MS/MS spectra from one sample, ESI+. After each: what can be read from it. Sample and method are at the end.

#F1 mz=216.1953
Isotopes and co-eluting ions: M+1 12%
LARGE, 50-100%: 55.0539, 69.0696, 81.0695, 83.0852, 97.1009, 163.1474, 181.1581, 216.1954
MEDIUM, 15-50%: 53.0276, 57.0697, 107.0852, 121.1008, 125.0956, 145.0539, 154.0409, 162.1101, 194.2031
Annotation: Ion formula C12H26NO2+; adduct and structure open. tR 202 s. CE 35.
Peaks:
- m/z 216.1954 precursor
- m/z 181.1581 C12H21O+ loss of H2O + NH3
- m/z 163.1474 C12H19+ loss of 2 H2O + NH3
- m/z 121.1008 C9H13+ loss of C3H13NO2
- m/z 107.0852 C8H11+ loss of C4H15NO2
- m/z 97.1009 C7H13+ loss of C5H13NO2
- m/z 83.0852 C6H11+ loss of C6H15NO2
- m/z 81.0695 C6H9+ loss of C6H17NO2
- m/z 69.0696 C5H9+ loss of C7H17NO2
- m/z 57.0697 C4H9+ loss of C8H17NO2
- m/z 55.0539 C4H7+ loss of C8H19NO2

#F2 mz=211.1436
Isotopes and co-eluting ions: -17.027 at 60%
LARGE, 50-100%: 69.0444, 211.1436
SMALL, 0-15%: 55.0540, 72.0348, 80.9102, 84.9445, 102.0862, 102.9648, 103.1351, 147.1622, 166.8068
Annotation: Ion formula C11H19N2O2+; adduct and structure open. tR 202 s. CE 35.
Peaks:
- m/z 211.1436 precursor
- m/z 69.0444 C3H5N2+ loss of C8H14O2
- m/z 55.0540 C4H7+ loss of C7H12N2O2
Candidates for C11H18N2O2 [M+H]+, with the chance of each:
- 8-imidazol-1-yloctanoic acid, O=C(O)CCCCCCCn1ccnc1 20%
- 7-imidazol-1-yloctanoic acid, CC(CCCCCC(=O)O)n1ccnc1 3%
- not listed 77%

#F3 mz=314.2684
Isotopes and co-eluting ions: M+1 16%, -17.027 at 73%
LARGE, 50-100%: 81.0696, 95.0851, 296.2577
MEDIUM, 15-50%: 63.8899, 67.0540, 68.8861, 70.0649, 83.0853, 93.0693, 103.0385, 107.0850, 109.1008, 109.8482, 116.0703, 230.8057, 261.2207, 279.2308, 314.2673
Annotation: Ion formula C18H36NO3+; adduct and structure open. Likely class: Fatty Acyls. tR 202 s. CE 35.
Peaks:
- m/z 314.2673 precursor
- m/z 296.2577 C18H34NO2+ loss of H2O
- m/z 279.2308 C18H31O2+ loss of H2O + NH3
- m/z 261.2207 C18H29O+ loss of 2 H2O + NH3
- m/z 116.0703 C5H10NO2+ loss of C13H26O
- m/z 109.1008 C8H13+
- m/z 107.0850 C8H11+
- m/z 103.0385 C4H7O3+
- m/z 95.0851 C7H11+
- m/z 93.0693 C7H9+
- m/z 83.0853 C6H11+
- m/z 81.0696 C6H9+
- m/z 70.0649 C4H8N+
- m/z 67.0540 C5H7+

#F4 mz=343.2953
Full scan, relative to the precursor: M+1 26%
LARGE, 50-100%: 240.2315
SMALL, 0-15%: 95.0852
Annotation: [M]+, C19H39N2O3, C(CCCCC)CCCCCC(=O)NCCC[N+](C)(C)CC(=O)O, Lauramidopropyl betaine [level 2] Chain isomers are possible. Class: Organic acids and derivatives / Carboxylic acids and derivatives. tR 203 s. CE 35.
Peaks:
- m/z 240.2315 C15H30NO+ loss of C4H9NO2
- m/z 95.0852 C7H11+

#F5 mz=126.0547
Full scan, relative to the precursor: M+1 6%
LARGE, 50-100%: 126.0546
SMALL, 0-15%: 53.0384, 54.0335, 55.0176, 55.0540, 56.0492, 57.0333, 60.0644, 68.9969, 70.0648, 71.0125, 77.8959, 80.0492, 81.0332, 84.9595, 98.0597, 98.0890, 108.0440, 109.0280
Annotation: Ion formula C6H8NO2+; adduct and structure open. tR 203 s. CE 35.
Peaks:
- m/z 126.0546 precursor
- m/z 109.0280 C6H5O2+ loss of NH3
- m/z 108.0440 C6H6NO+ loss of H2O
- m/z 98.0597 C5H8NO+ loss of CO
- m/z 81.0332 C5H5O+ loss of CH3NO
- m/z 80.0492 C5H6N+ loss of CH2O2
- m/z 71.0125 C3H3O2+ loss of C3H5N
- m/z 70.0648 C4H8N+ loss of C2O2
- m/z 68.9969 C3HO2+ loss of C3H7N
- m/z 57.0333 C3H5O+ loss of C3H3NO
- m/z 56.0492 C3H6N+ loss of C3H2O2
- m/z 55.0540 C4H7+ loss of C2HNO2
- m/z 55.0176 C3H3O+ loss of C3H5NO
- m/z 54.0335 C3H4N+ loss of C3H4O2
- m/z 53.0384 C4H5+ loss of C2H3NO2

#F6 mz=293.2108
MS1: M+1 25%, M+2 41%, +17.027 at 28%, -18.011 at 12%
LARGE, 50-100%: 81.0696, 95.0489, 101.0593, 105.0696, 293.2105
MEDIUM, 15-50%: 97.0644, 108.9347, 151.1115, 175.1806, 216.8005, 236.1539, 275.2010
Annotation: Ion formula C18H29O3+; adduct and structure open. tR 203 s. CE 35.
Peaks:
- m/z 293.2105 precursor
- m/z 151.1115 C10H15O+ loss of C8H14O2
- m/z 105.0696 C8H9+ loss of C10H20O3
- m/z 101.0593 C5H9O2+ loss of C13H20O
- m/z 97.0644 C6H9O+ loss of C12H20O2
- m/z 95.0489 C6H7O+ loss of C12H22O2
- m/z 81.0696 C6H9+

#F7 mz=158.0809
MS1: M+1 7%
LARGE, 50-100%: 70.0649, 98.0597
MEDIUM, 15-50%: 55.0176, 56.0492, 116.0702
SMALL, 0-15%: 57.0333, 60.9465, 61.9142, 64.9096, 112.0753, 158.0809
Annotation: Ion formula C7H12NO3+; adduct and structure open. tR 204 s. CE 35.
Peaks:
- m/z 158.0809 precursor
- m/z 116.0702 C5H10NO2+ loss of C2H2O
- m/z 112.0753 C6H10NO+ loss of CH2O2
- m/z 98.0597 C5H8NO+ loss of C2H4O2
- m/z 70.0649 C4H8N+ loss of C3H4O3
- m/z 57.0333 C3H5O+ loss of C4H7NO2
- m/z 56.0492 C3H6N+ loss of C4H6O3
- m/z 55.0176 C3H3O+ loss of C4H9NO2

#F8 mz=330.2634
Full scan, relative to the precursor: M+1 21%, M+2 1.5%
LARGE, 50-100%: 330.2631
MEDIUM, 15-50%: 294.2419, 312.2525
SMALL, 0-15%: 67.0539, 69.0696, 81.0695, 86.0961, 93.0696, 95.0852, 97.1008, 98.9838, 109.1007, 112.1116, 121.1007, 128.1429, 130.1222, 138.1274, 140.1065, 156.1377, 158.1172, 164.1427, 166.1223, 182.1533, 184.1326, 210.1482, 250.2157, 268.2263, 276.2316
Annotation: C18H36NO4+; most likely C18H35NO4 as [M+H]+. No structure assigned. tR 204 s. CE 35.
Peaks:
- m/z 330.2631 precursor
- m/z 312.2525 C18H34NO3+ loss of H2O
- m/z 294.2419 C18H32NO2+ loss of 2 H2O
- m/z 276.2316 C18H30NO+ loss of 3 H2O
- m/z 268.2263 C16H30NO2+ loss of C2H6O2
- m/z 250.2157 C16H28NO+ loss of C2H8O3
- m/z 184.1326 C10H18NO2+ loss of C8H18O2
- m/z 182.1533 C11H20NO+ loss of C7H16O3
- m/z 166.1223 C10H16NO+ loss of C8H20O3
- m/z 158.1172 C8H16NO2+ loss of C10H20O2
- m/z 156.1377 C9H18NO+ loss of C9H18O3
- m/z 140.1065 C8H14NO+ loss of C10H22O3
- m/z 138.1274 C9H16N+ loss of C9H20O4
- m/z 130.1222 C7H16NO+
- m/z 128.1429 C8H18N+
- m/z 121.1007 C9H13+
- m/z 112.1116 C7H14N+
- m/z 109.1007 C8H13+
- m/z 97.1008 C7H13+
- m/z 95.0852 C7H11+
- m/z 93.0696 C7H9+
- m/z 86.0961 C5H12N+
- m/z 81.0695 C6H9+
- m/z 69.0696 C5H9+
- m/z 67.0539 C5H7+

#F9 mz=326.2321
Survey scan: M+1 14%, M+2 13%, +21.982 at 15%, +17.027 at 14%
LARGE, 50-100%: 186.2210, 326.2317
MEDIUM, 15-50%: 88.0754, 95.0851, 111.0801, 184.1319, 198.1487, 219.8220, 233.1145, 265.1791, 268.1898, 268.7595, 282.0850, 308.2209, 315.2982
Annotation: Ion formula C18H32NO4+; adduct and structure open. tR 205 s. CE 35.
Peaks:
- m/z 326.2317 precursor
- m/z 308.2209 C18H30NO3+ loss of H2O
- m/z 268.1898 C15H26NO3+ loss of C3H6O
- m/z 265.1791 C16H25O3+ loss of C2H7NO
- m/z 198.1487 C11H20NO2+ loss of C7H12O2
- m/z 186.2210 C12H28N+ loss of C6H4O4
- m/z 184.1319 C10H18NO2+ loss of C8H14O2
- m/z 111.0801 C7H11O+
- m/z 95.0851 C7H11+
- m/z 88.0754 C4H10NO+

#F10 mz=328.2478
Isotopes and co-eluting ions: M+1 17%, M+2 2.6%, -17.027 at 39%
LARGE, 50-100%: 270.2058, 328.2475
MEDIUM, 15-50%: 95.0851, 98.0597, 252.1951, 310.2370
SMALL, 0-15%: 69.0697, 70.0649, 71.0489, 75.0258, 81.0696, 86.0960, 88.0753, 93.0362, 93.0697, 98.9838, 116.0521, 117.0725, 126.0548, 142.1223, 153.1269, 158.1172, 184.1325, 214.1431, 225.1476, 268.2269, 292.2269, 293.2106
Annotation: Ion formula C18H34NO4+; adduct and structure open. tR 205 s. CE 35.
Peaks:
- m/z 328.2475 precursor
- m/z 310.2370 C18H32NO3+ loss of H2O
- m/z 293.2106 C18H29O3+ loss of H2O + NH3
- m/z 292.2269 C18H30NO2+ loss of 2 H2O
- m/z 270.2058 C15H28NO3+ loss of C3H6O
- m/z 268.2269 C16H30NO2+ loss of C2H4O2
- m/z 252.1951 C15H26NO2+ loss of C3H8O2
- m/z 225.1476 C13H21O3+ loss of C5H13NO
- m/z 214.1431 C11H20NO3+ loss of C7H14O
- m/z 184.1325 C10H18NO2+ loss of C8H16O2
- m/z 158.1172 C8H16NO2+ loss of C10H18O2
- m/z 153.1269 C10H17O+ loss of C8H17NO3
- m/z 142.1223 C8H16NO+ loss of C10H18O3
- m/z 126.0548 C6H8NO2+
- m/z 98.0597 C5H8NO+
- m/z 95.0851 C7H11+
- m/z 93.0697 C7H9+
- m/z 88.0753 C4H10NO+
- m/z 86.0960 C5H12N+
- m/z 81.0696 C6H9+
- m/z 71.0489 C4H7O+
- m/z 70.0649 C4H8N+
- m/z 69.0697 C5H9+

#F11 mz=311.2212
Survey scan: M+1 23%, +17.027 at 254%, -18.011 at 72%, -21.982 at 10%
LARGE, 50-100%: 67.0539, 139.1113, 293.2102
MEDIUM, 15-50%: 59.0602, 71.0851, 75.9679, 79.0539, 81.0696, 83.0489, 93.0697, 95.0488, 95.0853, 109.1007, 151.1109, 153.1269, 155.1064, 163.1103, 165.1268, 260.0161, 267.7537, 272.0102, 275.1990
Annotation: Ion formula C18H31O4+; adduct and structure open. tR 205 s. CE 35.
Peaks:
- m/z 293.2102 C18H29O3+ loss of H2O
- m/z 275.1990 C18H27O2+ loss of 2 H2O
- m/z 165.1268 C11H17O+ loss of C7H14O3
- m/z 163.1103 C11H15O+ loss of C7H16O3
- m/z 155.1064 C9H15O2+ loss of C9H16O2
- m/z 153.1269 C10H17O+ loss of C8H14O3
- m/z 151.1109 C10H15O+ loss of C8H16O3
- m/z 139.1113 C9H15O+ loss of C9H16O3
- m/z 109.1007 C8H13+
- m/z 95.0853 C7H11+
- m/z 95.0488 C6H7O+
- m/z 93.0697 C7H9+
- m/z 83.0489 C5H7O+
- m/z 81.0696 C6H9+
- m/z 79.0539 C6H7+
- m/z 71.0851 C5H11+
- m/z 67.0539 C5H7+

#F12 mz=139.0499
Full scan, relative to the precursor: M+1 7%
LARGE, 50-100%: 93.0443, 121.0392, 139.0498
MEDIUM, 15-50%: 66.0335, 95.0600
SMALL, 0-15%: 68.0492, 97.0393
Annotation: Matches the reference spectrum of Urocanic acid. Formula C6H6N2O2, ion [M+H]+, structure O=C(O)C=Cc1cnc[nH]1. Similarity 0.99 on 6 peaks. tR 206 s. CE 35.
Peaks:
- m/z 139.0498 precursor
- m/z 121.0392 C6H5N2O+ loss of H2O
- m/z 97.0393 C4H5N2O+ loss of C2H2O
- m/z 95.0600 C5H7N2+ loss of CO2
- m/z 93.0443 C5H5N2+ loss of CH2O2
- m/z 68.0492 C4H6N+ loss of C2HNO2
- m/z 66.0335 C4H4N+ loss of C2H3NO2

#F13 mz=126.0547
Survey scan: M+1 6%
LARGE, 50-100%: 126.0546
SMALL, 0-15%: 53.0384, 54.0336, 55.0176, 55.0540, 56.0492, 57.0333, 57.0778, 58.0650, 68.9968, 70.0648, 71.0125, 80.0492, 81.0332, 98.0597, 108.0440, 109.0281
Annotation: Ion formula C6H8NO2+; adduct and structure open. tR 206 s. CE 35.
Peaks:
- m/z 126.0546 precursor
- m/z 109.0281 C6H5O2+ loss of NH3
- m/z 108.0440 C6H6NO+ loss of H2O
- m/z 98.0597 C5H8NO+ loss of CO
- m/z 81.0332 C5H5O+ loss of CH3NO
- m/z 80.0492 C5H6N+ loss of CH2O2
- m/z 71.0125 C3H3O2+ loss of C3H5N
- m/z 70.0648 C4H8N+ loss of C2O2
- m/z 68.9968 C3HO2+ loss of C3H7N
- m/z 57.0333 C3H5O+ loss of C3H3NO
- m/z 56.0492 C3H6N+ loss of C3H2O2
- m/z 55.0540 C4H7+ loss of C2HNO2
- m/z 55.0176 C3H3O+ loss of C3H5NO
- m/z 54.0336 C3H4N+ loss of C3H4O2
- m/z 53.0384 C4H5+ loss of C2H3NO2

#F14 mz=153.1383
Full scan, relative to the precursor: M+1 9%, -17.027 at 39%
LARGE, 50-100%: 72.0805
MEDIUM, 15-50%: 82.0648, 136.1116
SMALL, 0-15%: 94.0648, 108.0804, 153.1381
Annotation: Ion formula C9H17N2+; adduct and structure open. tR 207 s. CE 35.
Peaks:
- m/z 153.1381 precursor
- m/z 136.1116 C9H14N+ loss of NH3
- m/z 108.0804 C7H10N+ loss of C2H7N
- m/z 94.0648 C6H8N+ loss of C3H9N
- m/z 82.0648 C5H8N+ loss of C4H9N
- m/z 72.0805 C4H10N+ loss of C5H7N

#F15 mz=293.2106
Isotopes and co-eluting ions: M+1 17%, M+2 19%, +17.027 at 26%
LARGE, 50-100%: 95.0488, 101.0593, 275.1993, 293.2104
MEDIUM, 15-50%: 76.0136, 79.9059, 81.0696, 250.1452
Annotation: Tentative composition C18H29O3+. tR 207 s. CE 35.
Peaks:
- m/z 293.2104 precursor
- m/z 275.1993 C18H27O2+ loss of H2O
- m/z 101.0593 C5H9O2+ loss of C13H20O
- m/z 95.0488 C6H7O+ loss of C12H22O2
- m/z 81.0696 C6H9+

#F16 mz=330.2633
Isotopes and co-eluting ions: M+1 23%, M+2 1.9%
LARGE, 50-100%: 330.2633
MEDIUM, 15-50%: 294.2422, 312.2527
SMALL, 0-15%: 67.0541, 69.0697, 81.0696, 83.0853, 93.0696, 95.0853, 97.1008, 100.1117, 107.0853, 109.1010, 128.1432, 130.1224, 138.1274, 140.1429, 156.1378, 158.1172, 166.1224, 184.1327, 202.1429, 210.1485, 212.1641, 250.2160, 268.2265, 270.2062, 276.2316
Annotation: C18H36NO4+; most likely C18H35NO4 as [M+H]+. No structure assigned. tR 207 s. CE 35.
Peaks:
- m/z 330.2633 precursor
- m/z 312.2527 C18H34NO3+ loss of H2O
- m/z 294.2422 C18H32NO2+ loss of 2 H2O
- m/z 276.2316 C18H30NO+ loss of 3 H2O
- m/z 270.2062 C15H28NO3+ loss of C3H8O
- m/z 268.2265 C16H30NO2+ loss of C2H6O2
- m/z 250.2160 C16H28NO+ loss of C2H8O3
- m/z 212.1641 C12H22NO2+ loss of C6H14O2
- m/z 202.1429 C10H20NO3+ loss of C8H16O
- m/z 184.1327 C10H18NO2+ loss of C8H18O2
- m/z 166.1224 C10H16NO+ loss of C8H20O3
- m/z 158.1172 C8H16NO2+ loss of C10H20O2
- m/z 156.1378 C9H18NO+ loss of C9H18O3
- m/z 140.1429 C9H18N+ loss of C9H18O4
- m/z 138.1274 C9H16N+ loss of C9H20O4
- m/z 130.1224 C7H16NO+
- m/z 128.1432 C8H18N+
- m/z 109.1010 C8H13+
- m/z 107.0853 C8H11+
- m/z 100.1117 C6H14N+
- m/z 97.1008 C7H13+
- m/z 95.0853 C7H11+
- m/z 93.0696 C7H9+
- m/z 83.0853 C6H11+
- m/z 81.0696 C6H9+
- m/z 69.0697 C5H9+
- m/z 67.0541 C5H7+

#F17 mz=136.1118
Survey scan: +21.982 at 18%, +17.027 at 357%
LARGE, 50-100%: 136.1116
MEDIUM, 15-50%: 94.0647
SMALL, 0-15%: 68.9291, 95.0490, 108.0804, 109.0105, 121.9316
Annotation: Ion formula C9H14N+; adduct and structure open. tR 207 s. CE 35.
Peaks:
- m/z 136.1116 precursor
- m/z 108.0804 C7H10N+ loss of C2H4
- m/z 94.0647 C6H8N+ loss of C3H6

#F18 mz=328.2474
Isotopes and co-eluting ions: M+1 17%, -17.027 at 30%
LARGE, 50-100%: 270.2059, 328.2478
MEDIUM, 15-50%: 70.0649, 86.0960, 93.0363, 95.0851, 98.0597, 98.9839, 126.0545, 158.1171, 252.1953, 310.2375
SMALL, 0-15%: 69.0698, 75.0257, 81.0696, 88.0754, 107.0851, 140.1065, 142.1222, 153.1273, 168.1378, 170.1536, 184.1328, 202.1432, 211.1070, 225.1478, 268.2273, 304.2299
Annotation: Ion formula C18H34NO4+; adduct and structure open. tR 208 s. CE 35.
Peaks:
- m/z 328.2478 precursor
- m/z 310.2375 C18H32NO3+ loss of H2O
- m/z 270.2059 C15H28NO3+ loss of C3H6O
- m/z 252.1953 C15H26NO2+ loss of C3H8O2
- m/z 225.1478 C13H21O3+ loss of C5H13NO
- m/z 202.1432 C10H20NO3+ loss of C8H14O
- m/z 184.1328 C10H18NO2+ loss of C8H16O2
- m/z 170.1536 C10H20NO+ loss of C8H14O3
- m/z 168.1378 C10H18NO+ loss of C8H16O3
- m/z 158.1171 C8H16NO2+ loss of C10H18O2
- m/z 153.1273 C10H17O+ loss of C8H17NO3
- m/z 142.1222 C8H16NO+ loss of C10H18O3
- m/z 140.1065 C8H14NO+ loss of C10H20O3
- m/z 126.0545 C6H8NO2+
- m/z 107.0851 C8H11+
- m/z 98.0597 C5H8NO+
- m/z 95.0851 C7H11+
- m/z 88.0754 C4H10NO+
- m/z 86.0960 C5H12N+
- m/z 81.0696 C6H9+
- m/z 70.0649 C4H8N+
- m/z 69.0698 C5H9+

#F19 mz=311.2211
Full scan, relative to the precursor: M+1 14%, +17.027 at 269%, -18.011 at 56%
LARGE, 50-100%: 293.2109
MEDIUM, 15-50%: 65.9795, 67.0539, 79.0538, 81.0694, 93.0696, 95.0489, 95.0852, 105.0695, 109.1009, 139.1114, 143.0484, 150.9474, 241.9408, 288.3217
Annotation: Ion formula C18H31O4+; adduct and structure open. tR 208 s. CE 35.
Peaks:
- m/z 293.2109 C18H29O3+ loss of H2O
- m/z 143.0484 C10H7O+ loss of C8H24O3
- m/z 139.1114 C9H15O+ loss of C9H16O3
- m/z 109.1009 C8H13+
- m/z 105.0695 C8H9+
- m/z 95.0852 C7H11+
- m/z 95.0489 C6H7O+
- m/z 93.0696 C7H9+
- m/z 81.0694 C6H9+
- m/z 79.0538 C6H7+
- m/z 67.0539 C5H7+

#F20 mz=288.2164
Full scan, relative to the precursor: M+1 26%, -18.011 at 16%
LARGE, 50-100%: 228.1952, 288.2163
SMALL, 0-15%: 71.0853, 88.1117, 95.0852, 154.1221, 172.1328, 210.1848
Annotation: Ion formula C15H30NO4+; adduct and structure open. Likely class: Fatty Acyls. tR 209 s. CE 35.
Peaks:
- m/z 288.2163 precursor
- m/z 228.1952 C13H26NO2+ loss of C2H4O2
- m/z 210.1848 C13H24NO+ loss of C2H6O3
- m/z 172.1328 C9H18NO2+ loss of C6H12O2
- m/z 154.1221 C9H16NO+ loss of C6H14O3
- m/z 95.0852 C7H11+ loss of C8H19NO4
- m/z 88.1117 C5H14N+

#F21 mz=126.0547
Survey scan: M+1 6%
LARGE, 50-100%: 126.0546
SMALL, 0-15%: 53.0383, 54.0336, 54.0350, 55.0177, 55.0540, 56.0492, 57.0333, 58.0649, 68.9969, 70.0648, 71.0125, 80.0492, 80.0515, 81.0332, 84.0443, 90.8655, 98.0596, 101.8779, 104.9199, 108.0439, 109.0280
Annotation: Ion formula C6H8NO2+; adduct and structure open. tR 209 s. CE 35.
Peaks:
- m/z 126.0546 precursor
- m/z 109.0280 C6H5O2+ loss of NH3
- m/z 108.0439 C6H6NO+ loss of H2O
- m/z 98.0596 C5H8NO+ loss of CO
- m/z 84.0443 C4H6NO+ loss of C2H2O
- m/z 81.0332 C5H5O+ loss of CH3NO
- m/z 80.0492 C5H6N+ loss of CH2O2
- m/z 71.0125 C3H3O2+ loss of C3H5N
- m/z 70.0648 C4H8N+ loss of C2O2
- m/z 68.9969 C3HO2+ loss of C3H7N
- m/z 57.0333 C3H5O+ loss of C3H3NO
- m/z 56.0492 C3H6N+ loss of C3H2O2
- m/z 55.0540 C4H7+ loss of C2HNO2
- m/z 55.0177 C3H3O+ loss of C3H5NO
- m/z 54.0336 C3H4N+ loss of C3H4O2
- m/z 53.0383 C4H5+ loss of C2H3NO2

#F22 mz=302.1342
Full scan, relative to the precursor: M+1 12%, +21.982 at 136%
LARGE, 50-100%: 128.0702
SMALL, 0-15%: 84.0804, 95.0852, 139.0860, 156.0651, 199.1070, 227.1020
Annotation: C12H20N3O6+; most likely C12H19N3O6 as [M+H]+. No structure assigned. tR 210 s. CE 35.
Peaks:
- m/z 227.1020 C10H15N2O4+ loss of C2H5NO2
- m/z 199.1070 C9H15N2O3+ loss of C3H5NO3
- m/z 156.0651 C7H10NO3+ loss of C5H10N2O3
- m/z 128.0702 C6H10NO2+ loss of C6H10N2O4
Candidates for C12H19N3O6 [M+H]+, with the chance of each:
- COC(=O)N1CCCC1C(=O)NC(C)C(=O)NCC(=O)O (in silico) 21%
- not listed 79%

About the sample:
Organism: Homo sapiens
Acquired on: Obitrap ID-X Tribrid
Decomposition stage: Skeletonised
Clinical group: deceased body donor
Time: 872 days post-mortem
Material: tibial bone
Method: HILIC, positive ESI, metabolomics
Data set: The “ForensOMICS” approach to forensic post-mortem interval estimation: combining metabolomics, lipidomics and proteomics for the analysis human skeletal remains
